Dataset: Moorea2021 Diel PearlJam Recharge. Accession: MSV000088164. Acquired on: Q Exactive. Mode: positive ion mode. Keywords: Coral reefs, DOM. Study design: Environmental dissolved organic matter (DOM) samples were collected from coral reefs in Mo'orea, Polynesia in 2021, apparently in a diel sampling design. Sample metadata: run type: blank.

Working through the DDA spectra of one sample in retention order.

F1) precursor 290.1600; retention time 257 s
1. [99.0441,94] "C5H7O2+"
2. [109.0650,88] "C7H9O+"
3. [111.0440,190] "C6H7O2+"
4. [113.0596,141] "C6H9O2+"
5. [127.0758,79] "C7H11O2+"
6. [149.0957,102] "C10H13O+"
7. [159.0806,74] "C11H11O+"
8. [163.0755,109] "C10H11O2+"
9. [169.0856,138] "C9H13O3+"
10. [174.0551,315] "C10H8NO2+"
11. [177.0908,173] "C11H13O2+"
12. [181.0860,1000] "C10H13O3+"
13. [191.1066,77] "C12H15O2+"
14. [195.1024,273] "C11H15O3+"
15. [201.1121,434] "C10H17O4+"
16. [205.0859,96] "C12H13O3+"
17. [209.1170,125] "C12H17O3+"
18. [219.1020,113] "C13H15O3+"
19. [223.0968,541] "C12H15O4+"
20. [227.1280,91] "C12H19O4+"
21. [231.1027,79]
22. [237.1124,238] "C13H17O4+"
23. [241.1074,863] "C12H17O5+"
24. [244.1075,122]
25. [245.0922,148]
26. [255.1234,232] "C13H19O5+"
27. [272.1559,74]
28. [273.1333,255] "C13H21O6+"
Annotation: Composition C13H24NO6+; not identified further.

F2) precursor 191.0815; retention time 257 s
1. [81.0700,29]
2. [105.0700,14]
3. [107.0857,26]
4. [109.0646,21]
5. [127.0754,26]
6. [131.0856,50]
7. [145.1011,30]
8. [147.0441,101] "C9H7O2+"
9. [149.0962,113]
10. [163.1121,15]
11. [173.0962,52]
12. [174.0551,1000] "C10H8NO2+"
13. [191.0816,135] "C10H11N2O2+ (precursor)"
Annotation: Composition C10H11N2O2+; not identified further. Class: Isoindoles and derivatives.

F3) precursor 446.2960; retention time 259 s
1. [87.0441,134] "C4H7O2+"
2. [89.0599,1000] "C4H9O2+"
3. [97.0648,15]
4. [104.1368,18]
5. [129.0922,15]
6. [131.0702,51] "C6H11O3+"
7. [133.0860,775] "C6H13O3+"
8. [147.1017,25]
9. [169.9100,15]
10. [175.0965,24]
11. [177.1124,226] "C8H17O4+"
12. [191.1288,19]
13. [193.8856,18]
14. [195.1226,33]
15. [221.1371,23]
16. [235.1544,26]
17. [239.1498,42] "C10H23O6+"
18. [279.1794,15]
19. [283.1759,39]
20. [291.7659,16]
21. [347.2223,15]
22. [429.2704,118] "C19H41O10+"
Annotation: C19H44NO10+; most likely C19H40O10 as [M+NH4]+. No structure assigned.
Structure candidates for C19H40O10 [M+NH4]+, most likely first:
  CC(O)COCCOCCOCCOCCOCCOCCOCCOCCO 0.27
  CC(CO)OCCOCCOCCOCCOCCOCCOCCOCCO (in silico) 0.09
  nonaethylene glycol monomethyl ether, COCCOCCOCCOCCOCCOCCOCCOCCOCCO 0.07
  OCCCOCCOCCOCCOCCOCCOCCOCCOCCO (in silico) 0.04
  not listed 0.53

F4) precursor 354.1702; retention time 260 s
1. [91.0542,16]
2. [103.0387,5]
3. [105.0337,6]
4. [105.0699,6]
5. [118.0412,16]
6. [119.0492,106] "C8H7O+"
7. [129.0696,12]
8. [131.0489,12]
9. [135.0441,9]
10. [178.0781,5]
11. [179.0854,8]
12. [181.1015,11]
13. [190.0778,7]
14. [205.1016,14]
15. [221.0966,6]
16. [233.0964,10]
17. [249.0911,158] "C17H13O2+"
18. [251.1068,412] "C17H15O2+"
19. [277.0862,297] "C18H13O3+"
20. [295.0965,29] "C18H15O4+"
21. [354.1702,1000] "C21H24NO4+ (precursor)"
Annotation: Composition C21H24NO4+; not identified further.

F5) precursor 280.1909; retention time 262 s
1. [91.0546,19]
2. [97.0649,35]
3. [101.8700,19]
4. [105.0699,49] "C8H9+"
5. [115.0753,87] "C6H11O2+"
6. [117.0700,95] "C9H9+"
7. [131.0856,178] "C10H11+"
8. [133.0649,1000] "C9H9O+"
9. [139.1458,23]
10. [159.0806,299]
11. [161.0962,602] "C11H13O+"
12. [185.0806,20]
13. [191.1067,181] "C12H15O2+"
14. [221.1175,75] "C13H17O3+"
15. [230.1175,53]
16. [239.1247,74]
17. [245.1374,119]
18. [262.1450,29]
19. [280.1909,770] "C16H26NO3+ (precursor)"
Annotation: Composition C16H26NO3+; not identified further.

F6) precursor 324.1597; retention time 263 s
1. [91.0542,19]
2. [105.0335,157] "C7H5O+"
3. [115.0542,26]
4. [131.0491,17]
5. [165.0698,29]
6. [178.0777,118] "C14H10+•"
7. [179.0855,11]
8. [193.1012,257] "C15H13+"
9. [203.0856,15]
10. [220.0884,214] "C16H12O+•"
11. [221.0962,1000] "C16H13O+"
12. [237.0912,51] "C16H13O2+"
13. [265.0860,917] "C17H13O3+"
14. [324.1595,699] "C20H22NO3+ (precursor)"
Annotation: Composition C20H22NO3+; not identified further.

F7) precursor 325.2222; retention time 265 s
1. [75.0444,771] "C3H7O2+"
2. [85.0649,54] "C5H9O+"
3. [87.0441,39]
4. [89.0597,67] "C4H9O2+"
5. [91.0391,103] "C3H7O3+"
6. [97.0650,256] "C6H9O+"
7. [99.0805,329] "C6H11O+"
8. [105.0336,98] "C7H5O+"
9. [106.0371,44]
10. [113.0598,422] "C6H9O2+"
11. [115.0755,761] "C6H11O2+"
12. [117.0912,130] "C6H13O2+"
13. [131.0705,44] "C6H11O3+"
14. [133.0860,1000] "C6H13O3+"
15. [173.1174,437] "C9H17O3+"
16. [179.0812,68]
17. [191.1279,495] "C9H19O4+"
18. [193.1007,52]
19. [194.1048,163]
20. [220.0879,40]
21. [221.0947,287]
22. [222.0997,660]
23. [238.0944,71]
24. [249.1697,96] "C12H25O5+"
25. [265.0854,131]
26. [266.0896,708]
27. [267.1812,69] "C12H27O6+"
28. [325.2216,281] "C15H33O7+ (precursor)"
Annotation: C15H33O7+; most likely C15H32O7 as [M+H]+. No structure assigned.
Structure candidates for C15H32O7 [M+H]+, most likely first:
  CC(O)COCC(COCC(C)OCC(C)O)OCC(C)O 0.10
  not listed 0.90

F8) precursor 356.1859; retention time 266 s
1. [87.0441,26] "C4H7O2+"
2. [91.0541,21] "C7H7+"
3. [105.0700,93] "C8H9+"
4. [117.0699,149] "C9H9+"
5. [121.0645,18]
6. [129.0702,23] "C10H9+"
7. [131.0492,31] "C9H7O+"
8. [131.0855,32] "C10H11+"
9. [135.0442,155] "C8H7O2+"
10. [149.0599,135] "C9H9O2+"
11. [161.0600,167] "C10H9O2+"
12. [173.0600,34] "C11H9O2+"
13. [193.1013,123] "C15H13+"
14. [205.1008,62] "C16H13+"
15. [207.1168,54] "C16H15+"
16. [233.0962,60]
17. [235.1120,120] "C17H15O+"
18. [237.0915,71] "C16H13O2+"
19. [251.1070,240] "C17H15O2+"
20. [253.0869,21] "C16H13O3+"
21. [253.1223,23] "C17H17O2+"
22. [255.1017,38] "C16H15O3+"
23. [261.0924,51]
24. [279.0696,20]
25. [279.1017,302] "C18H15O3+"
26. [297.0762,103]
27. [297.1124,466] "C18H17O4+"
28. [356.1859,1000] "C21H26NO4+ (precursor)"
Annotation: Composition C21H26NO4+; not identified further.

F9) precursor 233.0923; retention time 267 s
1. [86.0602,74] "C4H8NO+"
2. [95.0858,11]
3. [99.0438,10]
4. [137.0966,11]
5. [147.0441,39]
6. [165.0912,12]
7. [173.0712,103] "C10H9N2O+"
8. [174.0551,1000] "C10H8NO2+"
9. [191.0816,783] "C10H11N2O2+"
10. [233.0945,90] "C12H13N2O3+ (precursor)"
Annotation: C12H13N2O3+; most likely C12H12N2O3 as [M+H]+. No structure assigned.

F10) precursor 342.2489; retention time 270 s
1. [75.0444,590] "C3H7O2+"
2. [89.0599,320] "C4H9O2+"
3. [91.0391,70] "C3H7O3+"
4. [97.0648,183] "C6H9O+"
5. [99.0751,35]
6. [99.0805,176] "C6H11O+"
7. [103.0757,107] "C5H11O2+"
8. [105.0699,79] "C8H9+"
9. [113.0597,286] "C6H9O2+"
10. [115.0755,477] "C6H11O2+"
11. [117.0911,118] "C6H13O2+"
12. [133.0860,958] "C6H13O3+"
13. [147.1014,83] "C7H15O3+"
14. [173.1172,355] "C9H17O3+"
15. [191.1279,453]
16. [193.1013,67]
17. [221.0962,80]
18. [223.1119,322]
19. [237.0915,64]
20. [249.1700,151] "C12H25O5+"
21. [265.0864,197]
22. [265.1217,76]
23. [267.1792,161]
24. [283.0969,454]
25. [283.1331,126]
26. [301.1083,214]
27. [307.2115,42] "C15H31O6+"
28. [325.2224,1000] "C15H33O7+"
Annotation: C15H36NO7+; most likely C15H32O7 as [M+NH4]+. No structure assigned.
Structure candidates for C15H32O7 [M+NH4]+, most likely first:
  CC(O)COCC(COCC(C)OCC(C)O)OCC(C)O 0.11
  not listed 0.89

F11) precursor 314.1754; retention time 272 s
1. [79.0546,12]
2. [91.0543,18]
3. [95.0493,17]
4. [100.1122,38]
5. [105.0337,167] "C7H5O+"
6. [105.0700,1000] "C8H9+"
7. [117.0550,12]
8. [121.0838,15]
9. [151.0394,17]
10. [170.1541,25]
11. [193.1013,33]
12. [198.1489,31]
13. [209.0957,13]
14. [209.1652,12]
15. [233.1179,33]
16. [233.1532,12]
17. [235.1351,15]
18. [237.0907,20]
19. [251.1284,24]
20. [255.1013,75] "C16H15O3+"
21. [261.1131,19]
22. [261.1493,11]
23. [268.1698,113] "C18H22NO+"
24. [279.1232,21]
25. [296.1597,10]
26. [297.1353,16]
27. [297.1705,13]
28. [314.1755,572] "C19H24NO3+ (precursor)"
Annotation: Composition C19H24NO3+; not identified further.

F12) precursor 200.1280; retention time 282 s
1. [81.0703,11]
2. [88.9687,36]
3. [91.0543,11]
4. [95.0857,32]
5. [105.0701,49] "C8H9+"
6. [107.9506,21]
7. [109.0650,13]
8. [119.0855,54] "C9H11+"
9. [123.0806,129] "C8H11O+"
10. [125.9610,11]
11. [128.9509,174]
12. [135.9456,50]
13. [137.0965,34]
14. [140.0791,13]
15. [146.9615,75]
16. [147.0805,258] "C10H11O+"
17. [153.9566,29]
18. [158.9613,58]
19. [165.0912,1000] "C10H13O2+"
20. [176.9714,16]
21. [183.1017,176] "C10H15O3+"
22. [200.1268,11] "C10H18NO3+ (precursor)"
Annotation: C10H18NO3+; most likely C10H14O3 as [M+NH4]+. No structure assigned.
